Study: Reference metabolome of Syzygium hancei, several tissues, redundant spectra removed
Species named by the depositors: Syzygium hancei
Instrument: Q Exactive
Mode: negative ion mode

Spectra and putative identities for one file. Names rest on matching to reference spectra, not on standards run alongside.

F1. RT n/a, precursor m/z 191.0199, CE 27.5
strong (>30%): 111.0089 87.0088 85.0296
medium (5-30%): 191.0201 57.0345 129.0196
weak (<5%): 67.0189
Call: [M-H]-, C6H8O7, O=C(O)CC(O)(CC(=O)O)C(=O)O, Citric acid [level 2].
Fragment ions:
- 57.0345 C3H5O-
- 85.0296 C4H5O2-
- 87.0088 C3H3O3-
- 111.0089 C5H3O3- loss of CH4O4
- 129.0196 C5H5O4- loss of CH2O3
- 191.0201 precursor

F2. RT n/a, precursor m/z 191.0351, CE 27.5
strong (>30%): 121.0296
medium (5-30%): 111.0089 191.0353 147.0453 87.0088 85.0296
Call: C10H7O4-; most likely C10H8O4 as [M-H]-. No structure assigned. Confidence 0.96.
Fragment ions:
- 87.0088 C3H3O3-
- 111.0089 C5H3O3- loss of C5H4O
- 121.0296 C7H5O2- loss of C3H2O2
- 147.0453 C9H7O2- loss of CO2
- 191.0353 precursor

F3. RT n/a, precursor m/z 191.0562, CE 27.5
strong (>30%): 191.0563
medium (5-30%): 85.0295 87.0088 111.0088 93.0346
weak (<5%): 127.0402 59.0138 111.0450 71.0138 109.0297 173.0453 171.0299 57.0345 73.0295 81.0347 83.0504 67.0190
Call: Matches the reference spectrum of Quinic acid. Formula C7H12O6, ion [M-H]-, structure O=C(O)C1(O)CC(O)C(O)C(O)C1.
Fragment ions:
- 59.0138 C2H3O2- acetate or sugar cross-ring ion
- 67.0190 C4H3O-
- 71.0138 C3H3O2-
- 73.0295 C3H5O2-
- 81.0347 C5H5O-
- 83.0504 C5H7O-
- 85.0295 C4H5O2-
- 87.0088 C3H3O3-
- 93.0346 C6H5O- loss of CH6O5
- 109.0297 C6H5O2- loss of CH6O4
- 111.0450 C6H7O2- loss of CH4O4
- 127.0402 C6H7O3- loss of CH2O2 + H2O
- 173.0453 C7H9O5- loss of H2O
- 191.0563 precursor

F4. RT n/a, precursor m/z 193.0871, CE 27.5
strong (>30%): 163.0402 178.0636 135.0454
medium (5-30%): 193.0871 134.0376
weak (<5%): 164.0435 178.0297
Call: Ion formula C11H13O3-; adduct and structure open. Confidence 1.00.
Fragment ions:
- 135.0454 C8H7O2- loss of C3H6O
- 163.0402 C9H7O3- loss of C2H6
- 178.0636 C10H10O3-•
- 193.0871 precursor

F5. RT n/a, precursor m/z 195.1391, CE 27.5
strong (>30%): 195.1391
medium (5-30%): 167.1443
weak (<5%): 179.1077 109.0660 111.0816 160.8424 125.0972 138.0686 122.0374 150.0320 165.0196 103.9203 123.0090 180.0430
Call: Ion formula C12H19O2-; adduct and structure open. Confidence 0.99.
Fragment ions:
- 109.0660 C7H9O- loss of C5H10O
- 111.0816 C7H11O- loss of C5H8O
- 125.0972 C8H13O- loss of C4H6O
- 138.0686 C8H10O2-•
- 167.1443 C11H19O- loss of CO
- 179.1077 C11H15O2- loss of CH4
- 195.1391 precursor

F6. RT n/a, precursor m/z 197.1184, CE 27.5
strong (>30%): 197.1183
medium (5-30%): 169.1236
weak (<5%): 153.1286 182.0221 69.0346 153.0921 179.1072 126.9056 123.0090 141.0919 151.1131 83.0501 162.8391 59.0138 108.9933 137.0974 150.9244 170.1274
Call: Ion formula C11H17O3-; adduct and structure open. Confidence 1.00.
Fragment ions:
- 59.0138 C2H3O2-
- 69.0346 C4H5O-
- 83.0501 C5H7O-
- 141.0919 C8H13O2- loss of C3H4O
- 151.1131 C10H15O- loss of CH2O2
- 153.0921 C9H13O2- loss of C2H4O
- 153.1286 C10H17O- loss of CO2
- 169.1236 C10H17O2- loss of CO
- 179.1072 C11H15O2- loss of H2O
- 197.1183 precursor

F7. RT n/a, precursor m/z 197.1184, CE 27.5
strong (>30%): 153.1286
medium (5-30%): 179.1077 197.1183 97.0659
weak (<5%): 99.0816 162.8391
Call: Ion formula C11H17O3-; adduct and structure open. Confidence 1.00.
Fragment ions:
- 97.0659 C6H9O-
- 99.0816 C6H11O- loss of C5H6O2
- 153.1286 C10H17O- loss of CO2
- 179.1077 C11H15O2- loss of H2O
- 197.1183 precursor

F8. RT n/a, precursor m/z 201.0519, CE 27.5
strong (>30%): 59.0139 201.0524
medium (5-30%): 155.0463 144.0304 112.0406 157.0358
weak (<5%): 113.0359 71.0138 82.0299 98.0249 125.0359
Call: Ion formula C7H9N2O5-; adduct and structure open. Confidence 0.99.
Fragment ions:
- 59.0139 C2H3O2-
- 112.0406 C5H6NO2- loss of C2H3NO3
- 113.0359 C4H5N2O2- loss of C3H4O3
- 144.0304 C5H6NO4- loss of C2H3NO
- 155.0463 C6H7N2O3- loss of CH2O2
- 201.0524 precursor

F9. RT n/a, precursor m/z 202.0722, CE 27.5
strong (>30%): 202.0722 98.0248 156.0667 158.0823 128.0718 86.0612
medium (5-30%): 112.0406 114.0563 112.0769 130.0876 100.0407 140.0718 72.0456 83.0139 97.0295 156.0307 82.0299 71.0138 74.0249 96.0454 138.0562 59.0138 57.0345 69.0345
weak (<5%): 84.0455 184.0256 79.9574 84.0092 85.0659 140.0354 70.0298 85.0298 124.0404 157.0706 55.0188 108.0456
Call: Ion formula C8H12NO5-; adduct and structure open. Confidence 1.00.
Fragment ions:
- 57.0345 C3H5O-
- 59.0138 C2H3O2-
- 69.0345 C4H5O-
- 71.0138 C3H3O2-
- 72.0456 C3H6NO-
- 74.0249 C2H4NO2-
- 82.0299 C4H4NO-
- 83.0139 C4H3O2-
- 84.0092 C3H2NO2-
- 84.0455 C4H6NO-
- 86.0612 C4H8NO-
- 96.0454 C5H6NO-
- 97.0295 C5H5O2-
- 98.0248 C4H4NO2-
- 100.0407 C4H6NO2-
- 112.0406 C5H6NO2- loss of C3H6O3
- 112.0769 C6H10NO- loss of C2H2O4
- 114.0563 C5H8NO2- loss of C3H4O3
- 128.0718 C6H10NO2- loss of C2H2O3
- 130.0876 C6H12NO2- loss of C2O3
- 138.0562 C7H8NO2- loss of CH2O2 + H2O
- 140.0718 C7H10NO2- loss of CH2O3
- 156.0307 C6H6NO4- loss of C2H6O
- 156.0667 C7H10NO3- loss of CH2O2
- 158.0823 C7H12NO3- loss of CO2
- 202.0722 precursor

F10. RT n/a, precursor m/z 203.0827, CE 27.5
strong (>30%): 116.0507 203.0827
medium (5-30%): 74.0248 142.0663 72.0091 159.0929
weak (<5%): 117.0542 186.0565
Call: Neutral formula C11H12N2O2 ([M-H]-); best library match Tryptophan, SMILES NC(Cc1c[nH]c2ccccc12)C(=O)O.
Fragment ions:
- 72.0091 C2H2NO2-
- 74.0248 C2H4NO2- glycinate
- 116.0507 C8H6N- (*c1c[nH]c2ccccc12)
- 142.0663 C10H8N- loss of CH3NO2
- 159.0929 C10H11N2- loss of CO2
- 186.0565 C11H8NO2- loss of NH3
- 203.0827 precursor

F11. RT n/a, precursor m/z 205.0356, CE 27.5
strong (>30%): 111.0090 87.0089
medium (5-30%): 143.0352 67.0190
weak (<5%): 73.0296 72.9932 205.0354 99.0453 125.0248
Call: C7H9O7-; most likely C7H10O7 as [M-H]-. No structure assigned. Confidence 0.99.
Fragment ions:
- 67.0190 C4H3O-
- 73.0296 C3H5O2-
- 87.0089 C3H3O3-
- 111.0090 C5H3O3- loss of C2H6O4
- 143.0352 C6H7O4- loss of CH2O3
- 205.0354 precursor

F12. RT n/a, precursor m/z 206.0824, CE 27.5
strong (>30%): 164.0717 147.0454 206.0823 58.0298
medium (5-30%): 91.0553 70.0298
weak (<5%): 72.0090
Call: C11H13NO3, seen as [M-H]-. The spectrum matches N-acetylphenylalanine, CC(=O)NC(Cc1ccccc1)C(=O)O (MSI level 2). Stereochemistry is not determined.
Fragment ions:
- 58.0298 C2H4NO-
- 70.0298 C3H4NO-
- 72.0090 C2H2NO2-
- 91.0553 C7H7- (*Cc1ccccc1)
- 147.0454 C9H7O2- (*C(Cc1ccccc1)C(=O)O)
- 164.0717 C9H10NO2- loss of C2H2O
- 206.0823 precursor

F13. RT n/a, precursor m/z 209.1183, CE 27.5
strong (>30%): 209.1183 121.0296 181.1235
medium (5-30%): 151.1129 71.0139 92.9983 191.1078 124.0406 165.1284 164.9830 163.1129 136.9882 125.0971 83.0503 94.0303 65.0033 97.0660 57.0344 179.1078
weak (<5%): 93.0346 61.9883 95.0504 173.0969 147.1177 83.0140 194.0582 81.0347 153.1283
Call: Ion formula C12H17O3-; adduct and structure open. Confidence 1.00.
Fragment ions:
- 57.0344 C3H5O-
- 65.0033 C4HO-
- 71.0139 C3H3O2-
- 83.0503 C5H7O-
- 93.0346 C6H5O-
- 95.0504 C6H7O-
- 97.0660 C6H9O-
- 121.0296 C7H5O2- loss of C5H12O
- 125.0971 C8H13O- loss of C4H4O2
- 151.1129 C10H15O- loss of C2H2O2
- 163.1129 C11H15O- loss of CH2O2
- 165.1284 C11H17O- loss of CO2
- 179.1078 C11H15O2- loss of CH2O
- 181.1235 C11H17O2- loss of CO
- 191.1078 C12H15O2- loss of H2O
- 209.1183 precursor

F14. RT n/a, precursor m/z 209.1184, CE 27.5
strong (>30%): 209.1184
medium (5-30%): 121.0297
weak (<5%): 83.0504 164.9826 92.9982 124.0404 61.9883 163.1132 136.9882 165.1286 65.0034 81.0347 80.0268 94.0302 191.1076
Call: Ion formula C12H17O3-; adduct and structure open. Confidence 1.00.
Fragment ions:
- 65.0034 C4HO-
- 81.0347 C5H5O-
- 83.0504 C5H7O-
- 121.0297 C7H5O2- loss of C5H12O
- 163.1132 C11H15O- loss of CH2O2
- 165.1286 C11H17O- loss of CO2
- 209.1184 precursor

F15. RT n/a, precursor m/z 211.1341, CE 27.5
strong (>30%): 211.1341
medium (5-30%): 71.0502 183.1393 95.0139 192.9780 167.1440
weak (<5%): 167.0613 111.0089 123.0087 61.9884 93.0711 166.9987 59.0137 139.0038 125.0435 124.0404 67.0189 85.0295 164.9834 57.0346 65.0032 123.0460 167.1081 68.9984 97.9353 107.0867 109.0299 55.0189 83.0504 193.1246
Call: Ion formula C12H19O3-; adduct and structure open. Confidence 0.99.
Fragment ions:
- 55.0189 C3H3O-
- 57.0346 C3H5O-
- 59.0137 C2H3O2-
- 65.0032 C4HO-
- 67.0189 C4H3O-
- 68.9984 C3HO2-
- 71.0502 C4H7O-
- 83.0504 C5H7O-
- 85.0295 C4H5O2-
- 93.0711 C7H9-
- 95.0139 C5H3O2-
- 107.0867 C8H11-
- 109.0299 C6H5O2-
- 111.0089 C5H3O3-
- 123.0460 C7H7O2- loss of C5H12O
- 167.1081 C10H15O2- loss of C2H4O
- 167.1440 C11H19O- loss of CO2
- 183.1393 C11H19O2- loss of CO
- 193.1246 C12H17O2- loss of H2O
- 211.1341 precursor

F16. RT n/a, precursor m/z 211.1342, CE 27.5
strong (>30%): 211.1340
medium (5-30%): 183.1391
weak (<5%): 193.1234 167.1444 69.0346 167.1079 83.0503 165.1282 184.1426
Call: Ion formula C12H19O3-; adduct and structure open. Confidence 1.00.
Fragment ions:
- 69.0346 C4H5O-
- 83.0503 C5H7O-
- 167.1079 C10H15O2- loss of C2H4O
- 167.1444 C11H19O- loss of CO2
- 183.1391 C11H19O2- loss of CO
- 193.1234 C12H17O2- loss of H2O
- 211.1340 precursor

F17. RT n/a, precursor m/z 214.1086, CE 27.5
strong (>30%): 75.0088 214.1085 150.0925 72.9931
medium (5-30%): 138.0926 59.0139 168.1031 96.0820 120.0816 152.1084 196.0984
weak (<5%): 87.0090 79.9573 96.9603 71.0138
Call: Ion formula C10H16NO4-; adduct and structure open. Confidence 0.99.
Fragment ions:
- 59.0139 C2H3O2-
- 72.9931 C2HO3-
- 75.0088 C2H3O3-
- 87.0090 C3H3O3-
- 96.0820 C6H10N-
- 120.0816 C8H10N- loss of C2H6O4
- 138.0926 C8H12NO- loss of C2H4O3
- 150.0925 C9H12NO- loss of CH2O2 + H2O
- 152.1084 C9H14NO- loss of CH2O3
- 168.1031 C9H14NO2- loss of CH2O2
- 196.0984 C10H14NO3- loss of H2O
- 214.1085 precursor

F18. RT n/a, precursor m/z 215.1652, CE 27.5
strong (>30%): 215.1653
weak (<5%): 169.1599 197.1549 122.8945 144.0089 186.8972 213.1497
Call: Ion formula C12H23O3-; adduct and structure open. Confidence 1.00.
Fragment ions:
- 169.1599 C11H21O- loss of CH2O2
- 197.1549 C12H21O2- loss of H2O
- 215.1653 precursor
